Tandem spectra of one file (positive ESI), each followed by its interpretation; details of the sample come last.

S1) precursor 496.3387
94.074 14
104.107 49 C5H14NO+
127.039 14 C6H7O3+
155.082 14 C5H16O3P+
184.072 100 C5H15NO4P+
184.097 12 C9H14NO3+
185.070 20
313.266 21
479.311 11 C24H48O7P+ (NH3 lost)
496.337 55 C24H51NO7P+ (precursor)
[M+H]+ of LPC 16:0, C24H50NO7P (rule-based lipid annotation). Retention time: 362 s.

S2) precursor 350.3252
89.060 35
111.116 7 C8H15+
113.133 6 C8H17+
133.085 26
134.084 7
151.097 78 C6H15O4+
152.098 16
333.300 100 C19H41O4+ (NH3 lost)
334.303 19
335.310 6
Likely formula C19H40O4 ([M+NH4]+, ion C19H44NO4+). Likely class: Organooxygen compounds. (p = 0.93). Retention time: 436 s.
Ranked candidates for C19H40O4 [M+NH4]+: 2-[2-(2-tridecoxyethoxy)ethoxy]ethanol, CCCCCCCCCCCCCOCCOCCOCCO (0.50); something else (0.50)

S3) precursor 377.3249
89.058 51
99.113 16
127.149 21 C9H19+
133.086 39
177.107 25
183.211 22 C13H27+
195.121 91 C8H19O5+
196.125 33
315.297 16
377.324 100 C21H45O5+ (precursor)
Likely formula C21H44O5 ([M+H]+, ion C21H45O5+). Likely class: Organooxygen compounds. (p = 0.90). Retention time: 437 s.
Ranked candidates for C21H44O5 [M+H]+: 2-[2-[2-(2-tridecoxyethoxy)ethoxy]ethoxy]ethanol, CCCCCCCCCCCCCOCCOCCOCCOCCO (0.43); 2-[2-[2-[2-(11-methyldodecoxy)ethoxy]ethoxy]ethoxy]ethanol, CC(C)CCCCCCCCCCOCCOCCOCCOCCO (0.05); something else (0.52)

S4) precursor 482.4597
85.100 33 C6H13+
169.093 34
223.896 30
236.234 44
264.268 94 C18H34N+
265.264 52
441.295 49
442.145 38
464.448 100 C30H58NO2+ (H2O lost)
465.449 77
Lipid: Cer 18:1;O2/12:0 (C30H59NO3, [M+H]+). Double-bond positions are not determined. Retention time: 550 s.

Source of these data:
Source: Homo sapiens
Acquired on: maXis
Study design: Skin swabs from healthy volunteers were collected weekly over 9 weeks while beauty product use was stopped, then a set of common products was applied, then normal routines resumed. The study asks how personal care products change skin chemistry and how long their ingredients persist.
Method: C18 positive ESI, maXis Q-TOF
Time: week 9
Material: skin swab, Foot
Clinical group: healthy
Treatment: personal products resumed
Project: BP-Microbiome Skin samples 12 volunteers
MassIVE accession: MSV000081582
